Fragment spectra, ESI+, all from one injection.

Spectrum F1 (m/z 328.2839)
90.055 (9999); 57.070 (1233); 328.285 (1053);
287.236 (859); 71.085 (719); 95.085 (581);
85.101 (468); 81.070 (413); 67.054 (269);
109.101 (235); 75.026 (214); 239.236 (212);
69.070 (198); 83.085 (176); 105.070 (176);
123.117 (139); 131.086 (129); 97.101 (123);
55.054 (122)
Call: [M+H]+, C19H37NO3, C(CCCCCCCC)CCCCCCC(=O)NC(C)C(=O)O, Ala-C16:0 [level 2] Chain isomers are possible. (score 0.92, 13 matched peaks). tR 8.5 min.
Peaks:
55.054 C4H7+
57.070 C4H9+
67.054 C5H7+
69.070 C5H9+
71.085 C5H11+
81.070 C6H9+
83.085 C6H11+
85.101 C6H13+
90.055 C3H8NO2+
95.085 C7H11+
97.101 C7H13+
109.101 C8H13+
123.117 C9H15+
328.285 C19H38NO3+ precursor

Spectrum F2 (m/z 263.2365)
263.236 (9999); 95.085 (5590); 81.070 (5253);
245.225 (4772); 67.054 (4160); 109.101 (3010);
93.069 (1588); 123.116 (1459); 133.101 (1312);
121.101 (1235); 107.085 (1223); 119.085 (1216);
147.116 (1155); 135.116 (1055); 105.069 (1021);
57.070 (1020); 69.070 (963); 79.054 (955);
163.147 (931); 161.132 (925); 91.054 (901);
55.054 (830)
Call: The ion is C18H31O+. tR 8.7 min.
Peaks:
55.054 C4H7+
57.070 C4H9+
67.054 C5H7+ (C13H24O lost)
69.070 C5H9+ (C13H22O lost)
79.054 C6H7+ (C12H24O lost)
81.070 C6H9+ (C12H22O lost)
91.054 C7H7+ (C11H24O lost)
93.069 C7H9+ (C11H22O lost)
95.085 C7H11+ (C11H20O lost)
105.069 C8H9+ (C10H22O lost)
107.085 C8H11+ (C10H20O lost)
109.101 C8H13+ (C10H18O lost)
119.085 C9H11+ (C9H20O lost)
121.101 C9H13+ (C9H18O lost)
123.116 C9H15+ (C9H16O lost)
133.101 C10H13+ (C8H18O lost)
135.116 C10H15+ (C8H16O lost)
147.116 C11H15+ (C7H16O lost)
161.132 C12H17+ (C6H14O lost)
163.147 C12H19+ (C6H12O lost)
245.225 C18H29+ (H2O lost)
263.236 C18H31O+ precursor

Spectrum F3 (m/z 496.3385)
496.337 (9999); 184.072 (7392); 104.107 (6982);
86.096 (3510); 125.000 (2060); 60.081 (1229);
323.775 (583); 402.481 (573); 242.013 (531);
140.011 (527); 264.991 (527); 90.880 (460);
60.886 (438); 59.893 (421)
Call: Lipid: LPC 16:0 (C24H50NO7P, [M+H]+). tR 8.5 min.
Peaks:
60.081 C3H10N+
86.096 C5H12N+
104.107 C5H14NO+
125.000 C2H6O4P+
140.011 C2H7NO4P+
184.072 C5H15NO4P+
496.337 C24H51NO7P+ precursor

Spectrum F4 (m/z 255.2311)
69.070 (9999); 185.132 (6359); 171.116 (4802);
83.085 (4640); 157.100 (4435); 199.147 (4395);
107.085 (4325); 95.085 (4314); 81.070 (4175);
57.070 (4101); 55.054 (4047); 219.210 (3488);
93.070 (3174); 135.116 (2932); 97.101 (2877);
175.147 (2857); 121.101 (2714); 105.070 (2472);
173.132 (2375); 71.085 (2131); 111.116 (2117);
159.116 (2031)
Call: The ion is C16H31O2+. tR 8.6 min.
Peaks:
55.054 C4H7+
57.070 C4H9+ (C12H22O2 lost)
69.070 C5H9+ (C11H22O2 lost)
71.085 C5H11+ (C11H20O2 lost)
81.070 C6H9+ (C10H22O2 lost)
83.085 C6H11+ (C10H20O2 lost)
93.070 C7H9+ (C9H22O2 lost)
95.085 C7H11+ (C9H20O2 lost)
97.101 C7H13+ (C9H18O2 lost)
105.070 C8H9+ (C8H22O2 lost)
107.085 C8H11+ (C8H20O2 lost)
111.116 C8H15+ (C8H16O2 lost)
121.101 C9H13+ (C7H18O2 lost)
135.116 C10H15+ (C6H16O2 lost)
175.147 C13H19+ (C3H12O2 lost)
219.210 C16H27+ (2 H2O lost)

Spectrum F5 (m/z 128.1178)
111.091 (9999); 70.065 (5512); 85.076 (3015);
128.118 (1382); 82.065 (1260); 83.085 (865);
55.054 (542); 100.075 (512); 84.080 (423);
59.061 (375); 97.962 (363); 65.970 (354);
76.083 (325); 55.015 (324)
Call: C6H14N3+; most likely C6H13N3 as [M+H]+. No structure assigned. tR 8.8 min.
Possible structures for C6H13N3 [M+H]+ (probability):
2-(2-methyl-4,5-dihydroimidazol-1-yl)ethanamine, CC1=NCCN1CCN: 0.23
(2-methyl-1,4,5,6-tetrahydropyrimidin-6-yl)methanamine, CC1=NCCC(CN)N1: 0.06
2,6-dimethyl-1,4,5,6-tetrahydropyrimidin-4-amine, CC1=NC(N)CC(C)N1: 0.04
not listed: 0.67
Peaks:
55.054 C4H7+ (C2H7N3 lost)
70.065 C4H8N+ (C2H6N2 lost)
82.065 C5H8N+ (CH6N2 lost)
84.080 C5H10N+ (CH4N2 lost)
85.076 C4H9N2+ (C2H5N lost)
111.091 C6H11N2+ (NH3 lost)
128.118 C6H14N3+ precursor

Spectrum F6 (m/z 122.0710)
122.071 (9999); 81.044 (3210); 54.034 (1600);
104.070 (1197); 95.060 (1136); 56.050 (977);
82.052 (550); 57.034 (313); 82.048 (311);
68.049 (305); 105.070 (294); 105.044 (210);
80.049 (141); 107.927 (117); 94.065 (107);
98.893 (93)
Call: The ion is C6H8N3+. tR 8.8 min.
Peaks:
54.034 C3H4N+ (C3H4N2 lost)
56.050 C3H6N+ (C3H2N2 lost)
68.049 C4H6N+ (C2H2N2 lost)
80.049 C5H6N+ (CH2N2 lost)
81.044 C4H5N2+ (C2H3N lost)
95.060 C5H7N2+ (HCN lost)
105.044 C6H5N2+ (NH3 lost)
122.071 C6H8N3+ precursor

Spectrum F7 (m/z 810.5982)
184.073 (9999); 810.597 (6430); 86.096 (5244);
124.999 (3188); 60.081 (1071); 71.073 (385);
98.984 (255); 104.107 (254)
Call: Level 3: PC 38:4 | C46H84NO8P | [M+H]+. tR 8.6 min.
Peaks:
60.081 C3H10N+
86.096 C5H12N+
124.999 C2H6O4P+
184.073 C5H15NO4P+
810.597 C46H85NO8P+ precursor

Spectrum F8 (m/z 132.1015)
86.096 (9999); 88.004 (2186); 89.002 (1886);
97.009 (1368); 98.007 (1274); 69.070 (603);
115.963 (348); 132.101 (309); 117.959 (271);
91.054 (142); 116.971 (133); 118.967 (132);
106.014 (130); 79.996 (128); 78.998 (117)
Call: The ion is C6H14NO2+. Possibly formed in the source. tR 8.6 min.
Peaks:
69.070 C5H9+ (CH5NO2 lost)
86.096 C5H12N+ (CH2O2 lost)
132.101 C6H14NO2+ precursor

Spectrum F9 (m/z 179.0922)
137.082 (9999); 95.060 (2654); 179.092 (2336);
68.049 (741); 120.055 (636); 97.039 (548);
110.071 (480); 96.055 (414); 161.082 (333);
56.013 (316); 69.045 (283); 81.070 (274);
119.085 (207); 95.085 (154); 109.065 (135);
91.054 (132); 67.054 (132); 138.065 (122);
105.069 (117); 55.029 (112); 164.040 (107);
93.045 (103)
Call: The ion is C8H11N4O+. tR 8.8 min.
Peaks:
68.049 C4H6N+ (C4H5N3O lost)
95.060 C5H7N2+ (C3H4N2O lost)
96.055 C4H6N3+ (C4H5NO lost)
97.039 C4H5N2O+ (C4H6N2 lost)
110.071 C5H8N3+ (C3H3NO lost)
120.055 C6H6N3+ (C2H5NO lost)
137.082 C6H9N4+ (C2H2O lost)
179.092 C8H11N4O+ precursor

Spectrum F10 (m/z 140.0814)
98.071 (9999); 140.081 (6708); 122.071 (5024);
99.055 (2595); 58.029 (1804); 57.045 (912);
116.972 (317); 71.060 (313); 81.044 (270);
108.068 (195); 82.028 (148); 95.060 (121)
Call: C6H10N3O+; most likely C6H9N3O as [M+H]+. No structure assigned. Class: Organonitrogen compounds. tR 8.8 min.
Possible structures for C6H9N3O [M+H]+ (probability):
N-(1-methylpyrazol-4-yl)acetamide, CC(=O)Nc1cnn(C)c1: 0.07
N-(2-methyl-1H-imidazol-5-yl)acetamide, CC(=O)Nc1cnc(C)[nH]1: 0.06
not listed: 0.87
Peaks:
57.045 C2H5N2+ (C4H5NO lost)
58.029 C2H4NO+ (C4H6N2 lost)
98.071 C4H8N3+ (C2H2O lost)
99.055 C4H7N2O+ (C2H3N lost)
122.071 C6H8N3+ (H2O lost)
140.081 C6H10N3O+ precursor

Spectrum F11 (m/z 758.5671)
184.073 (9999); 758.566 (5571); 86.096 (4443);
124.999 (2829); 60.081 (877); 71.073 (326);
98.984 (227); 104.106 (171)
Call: Lipid: PC 34:2 (C42H80NO8P, [M+H]+). tR 8.7 min.
Peaks:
60.081 C3H10N+
86.096 C5H12N+
124.999 C2H6O4P+
184.073 C5H15NO4P+
758.566 C42H81NO8P+ precursor

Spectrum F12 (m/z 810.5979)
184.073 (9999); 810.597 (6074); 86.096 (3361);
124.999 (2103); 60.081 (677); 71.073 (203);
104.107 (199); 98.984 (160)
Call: phosphatidylcholine; PC 38:4; C46H84NO8P; [M+H]+. tR 8.7 min.
Peaks:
60.081 C3H10N+
86.096 C5H12N+
124.999 C2H6O4P+
184.073 C5H15NO4P+
810.597 C46H85NO8P+ precursor

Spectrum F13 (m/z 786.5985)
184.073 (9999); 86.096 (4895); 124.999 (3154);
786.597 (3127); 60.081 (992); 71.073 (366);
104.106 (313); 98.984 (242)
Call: [M+H]+ of PC 36:2, C44H84NO8P (rule-based lipid annotation). tR 8.6 min.
Peaks:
60.081 C3H10N+
86.096 C5H12N+
124.999 C2H6O4P+
184.073 C5H15NO4P+
786.597 C44H85NO8P+ precursor

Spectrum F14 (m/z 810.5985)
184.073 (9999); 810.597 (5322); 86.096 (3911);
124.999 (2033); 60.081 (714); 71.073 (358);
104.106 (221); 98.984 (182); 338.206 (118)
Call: PC 38:4, C46H84NO8P, [M+H]+; phosphatidylcholine by its class-specific fragments. tR 8.8 min.
Peaks:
60.081 C3H10N+
86.096 C5H12N+
124.999 C2H6O4P+
184.073 C5H15NO4P+
810.597 C46H85NO8P+ precursor

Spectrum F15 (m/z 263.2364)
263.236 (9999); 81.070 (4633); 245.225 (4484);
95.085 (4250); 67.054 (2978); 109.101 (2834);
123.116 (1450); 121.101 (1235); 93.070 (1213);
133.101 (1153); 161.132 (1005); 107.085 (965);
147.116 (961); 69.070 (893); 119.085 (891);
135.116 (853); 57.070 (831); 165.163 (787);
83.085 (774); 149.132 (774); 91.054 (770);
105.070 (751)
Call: The ion is C18H31O+. Class: Fatty Acyls. tR 8.6 min.
Peaks:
57.070 C4H9+
67.054 C5H7+ (C13H24O lost)
69.070 C5H9+ (C13H22O lost)
81.070 C6H9+ (C12H22O lost)
83.085 C6H11+ (C12H20O lost)
91.054 C7H7+ (C11H24O lost)
93.070 C7H9+ (C11H22O lost)
95.085 C7H11+ (C11H20O lost)
105.070 C8H9+ (C10H22O lost)
107.085 C8H11+ (C10H20O lost)
109.101 C8H13+ (C10H18O lost)
119.085 C9H11+ (C9H20O lost)
121.101 C9H13+ (C9H18O lost)
123.116 C9H15+ (C9H16O lost)
133.101 C10H13+ (C8H18O lost)
135.116 C10H15+ (C8H16O lost)
147.116 C11H15+ (C7H16O lost)
149.132 C11H17+ (C7H14O lost)
161.132 C12H17+ (C6H14O lost)
165.163 C12H21+ (C6H10O lost)
245.225 C18H29+ (H2O lost)
263.236 C18H31O+ precursor

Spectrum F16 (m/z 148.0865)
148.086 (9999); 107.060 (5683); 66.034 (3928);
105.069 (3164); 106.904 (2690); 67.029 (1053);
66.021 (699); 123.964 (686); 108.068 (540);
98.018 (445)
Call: The ion is C8H10N3+. tR 8.7 min.
Peaks:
66.021 C3H2N2+•
66.034 C4H4N+ (C4H6N2 lost)
67.029 C3H3N2+ (C5H7N lost)
107.060 C6H7N2+ (C2H3N lost)
148.086 C8H10N3+ precursor

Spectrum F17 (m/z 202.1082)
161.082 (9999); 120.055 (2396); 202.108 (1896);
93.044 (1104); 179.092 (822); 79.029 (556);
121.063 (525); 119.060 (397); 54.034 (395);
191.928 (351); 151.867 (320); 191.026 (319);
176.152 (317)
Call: The ion is C10H12N5+. tR 8.8 min.
Peaks:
79.029 C4H3N2+ (C6H9N3 lost)
93.044 C5H5N2+ (C5H7N3 lost)
120.055 C6H6N3+ (C4H6N2 lost)
161.082 C8H9N4+ (C2H3N lost)
202.108 C10H12N5+ precursor

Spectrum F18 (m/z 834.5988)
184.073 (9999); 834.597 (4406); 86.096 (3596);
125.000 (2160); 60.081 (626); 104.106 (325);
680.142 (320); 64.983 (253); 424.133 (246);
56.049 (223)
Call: Fragments are those of a phosphatidylcholine. Mass fits PC 40:6, C48H84NO8P, as [M+H]+. tR 8.6 min.
Peaks:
60.081 C3H10N+
86.096 C5H12N+
125.000 C2H6O4P+
184.073 C5H15NO4P+
834.597 C48H85NO8P+ precursor

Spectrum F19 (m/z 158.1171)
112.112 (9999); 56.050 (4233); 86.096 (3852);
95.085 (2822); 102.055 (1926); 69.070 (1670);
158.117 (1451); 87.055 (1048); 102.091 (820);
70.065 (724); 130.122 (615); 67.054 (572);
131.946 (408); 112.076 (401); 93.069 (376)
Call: C8H16NO2+; most likely C8H15NO2 as [M+H]+. No structure assigned. tR 8.7 min.
Possible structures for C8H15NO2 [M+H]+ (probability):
2-(ethenylamino)-4-methylpentanoic acid, C=CNC(CC(C)C)C(=O)O: 0.13
2-methyl-4-(2-methylpropyl)-1,3-oxazolidin-5-one, CC(C)CC1NC(C)OC1=O: 0.04
not listed: 0.83
Peaks:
56.050 C3H6N+ (C5H10O2 lost)
67.054 C5H7+ (C3H9NO2 lost)
69.070 C5H9+ (C3H7NO2 lost)
70.065 C4H8N+ (C4H8O2 lost)
86.096 C5H12N+ (C3H4O2 lost)
95.085 C7H11+ (CH5NO2 lost)
102.055 C4H8NO2+ (C4H8 lost)
102.091 C5H12NO+ (C3H4O lost)
112.076 C6H10NO+ (C2H6O lost)
112.112 C7H14N+ (CH2O2 lost)
130.122 C7H16NO+ (CO lost)
158.117 C8H16NO2+ precursor

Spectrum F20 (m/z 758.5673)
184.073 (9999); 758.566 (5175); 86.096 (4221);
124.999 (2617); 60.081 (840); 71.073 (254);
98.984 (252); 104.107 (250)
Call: Lipid: PC 34:2 (C42H80NO8P, [M+H]+). tR 8.6 min.
Peaks:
60.081 C3H10N+
86.096 C5H12N+
124.999 C2H6O4P+
184.073 C5H15NO4P+
758.566 C42H81NO8P+ precursor

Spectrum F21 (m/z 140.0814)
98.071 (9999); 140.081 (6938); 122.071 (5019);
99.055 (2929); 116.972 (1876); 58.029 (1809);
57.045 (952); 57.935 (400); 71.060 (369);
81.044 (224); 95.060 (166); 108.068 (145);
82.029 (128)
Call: C6H10N3O+; most likely C6H9N3O as [M+H]+. No structure assigned. tR 8.6 min.
Peaks:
57.045 C2H5N2+ (C4H5NO lost)
58.029 C2H4NO+ (C4H6N2 lost)
98.071 C4H8N3+ (C2H2O lost)
99.055 C4H7N2O+ (C2H3N lost)
122.071 C6H8N3+ (H2O lost)
140.081 C6H10N3O+ precursor

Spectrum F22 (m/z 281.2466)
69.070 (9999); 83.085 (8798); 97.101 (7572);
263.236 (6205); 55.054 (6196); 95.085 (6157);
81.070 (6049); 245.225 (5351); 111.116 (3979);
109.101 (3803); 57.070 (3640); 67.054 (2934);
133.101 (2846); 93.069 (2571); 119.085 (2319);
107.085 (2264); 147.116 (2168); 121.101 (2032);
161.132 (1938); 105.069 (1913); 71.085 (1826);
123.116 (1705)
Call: The ion is C18H33O2+. tR 8.6 min.
Peaks:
55.054 C4H7+
57.070 C4H9+
67.054 C5H7+
69.070 C5H9+
71.085 C5H11+
81.070 C6H9+
83.085 C6H11+ (C12H22O2 lost)
93.069 C7H9+ (C11H24O2 lost)
95.085 C7H11+ (C11H22O2 lost)
97.101 C7H13+ (C11H20O2 lost)
105.069 C8H9+ (C10H24O2 lost)
107.085 C8H11+ (C10H22O2 lost)
109.101 C8H13+ (C10H20O2 lost)
111.116 C8H15+ (C10H18O2 lost)
119.085 C9H11+ (C9H22O2 lost)
121.101 C9H13+ (C9H20O2 lost)
123.116 C9H15+ (C9H18O2 lost)
133.101 C10H13+ (C8H20O2 lost)
147.116 C11H15+ (C7H18O2 lost)
245.225 C18H29+ (2 H2O lost)
263.236 C18H31O+ (H2O lost)

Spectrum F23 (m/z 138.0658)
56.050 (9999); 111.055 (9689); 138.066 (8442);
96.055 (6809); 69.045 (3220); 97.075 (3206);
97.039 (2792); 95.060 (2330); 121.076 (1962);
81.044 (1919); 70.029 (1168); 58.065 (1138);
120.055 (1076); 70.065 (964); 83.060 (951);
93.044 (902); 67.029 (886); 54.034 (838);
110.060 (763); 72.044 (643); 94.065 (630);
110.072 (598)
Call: The ion is C6H8N3O+. tR 8.8 min.
Peaks:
54.034 C3H4N+ (C3H4N2O lost)
56.050 C3H6N+ (C3H2N2O lost)
67.029 C3H3N2+ (C3H5NO lost)
69.045 C3H5N2+ (C3H3NO lost)
70.029 C3H4NO+ (C3H4N2 lost)
70.065 C4H8N+ (C2N2O lost)
72.044 C3H6NO+ (C3H2N2 lost)
81.044 C4H5N2+ (C2H3NO lost)
83.060 C4H7N2+ (C2HNO lost)
93.044 C5H5N2+ (CH3NO lost)
95.060 C5H7N2+ (HNCO lost)
96.055 C4H6N3+ (C2H2O lost)
97.039 C4H5N2O+ (C2H3N lost)
110.072 C5H8N3+ (CO lost)
111.055 C5H7N2O+ (HCN lost)
120.055 C6H6N3+ (H2O lost)
138.066 C6H8N3O+ precursor

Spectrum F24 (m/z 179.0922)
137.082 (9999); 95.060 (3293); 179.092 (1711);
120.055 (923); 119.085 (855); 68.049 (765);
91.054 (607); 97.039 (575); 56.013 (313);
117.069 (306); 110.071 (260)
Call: The ion is C8H11N4O+. tR 8.5 min.
Peaks:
68.049 C4H6N+ (C4H5N3O lost)
95.060 C5H7N2+ (C3H4N2O lost)
97.039 C4H5N2O+ (C4H6N2 lost)
120.055 C6H6N3+ (C2H5NO lost)
137.082 C6H9N4+ (C2H2O lost)
179.092 C8H11N4O+ precursor

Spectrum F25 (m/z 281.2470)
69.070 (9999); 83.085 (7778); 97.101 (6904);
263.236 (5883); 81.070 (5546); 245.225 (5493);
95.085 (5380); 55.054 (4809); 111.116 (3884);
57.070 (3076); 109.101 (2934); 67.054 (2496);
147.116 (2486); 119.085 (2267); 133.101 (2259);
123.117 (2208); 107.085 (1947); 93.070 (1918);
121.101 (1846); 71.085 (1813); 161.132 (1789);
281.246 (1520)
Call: The ion is C18H33O2+. Class: Fatty Acyls. tR 8.7 min.
Peaks:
55.054 C4H7+
57.070 C4H9+
67.054 C5H7+
69.070 C5H9+
71.085 C5H11+
81.070 C6H9+
83.085 C6H11+ (C12H22O2 lost)
93.070 C7H9+ (C11H24O2 lost)
95.085 C7H11+ (C11H22O2 lost)
97.101 C7H13+ (C11H20O2 lost)
107.085 C8H11+ (C10H22O2 lost)
109.101 C8H13+ (C10H20O2 lost)
111.116 C8H15+ (C10H18O2 lost)
119.085 C9H11+ (C9H22O2 lost)
121.101 C9H13+ (C9H20O2 lost)
123.117 C9H15+ (C9H18O2 lost)
133.101 C10H13+ (C8H20O2 lost)
147.116 C11H15+ (C7H18O2 lost)
245.225 C18H29+ (2 H2O lost)
263.236 C18H31O+ (H2O lost)
281.246 C18H33O2+ precursor

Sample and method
Sample origin: Mus musculus
Instrument: Q Exactive
Title: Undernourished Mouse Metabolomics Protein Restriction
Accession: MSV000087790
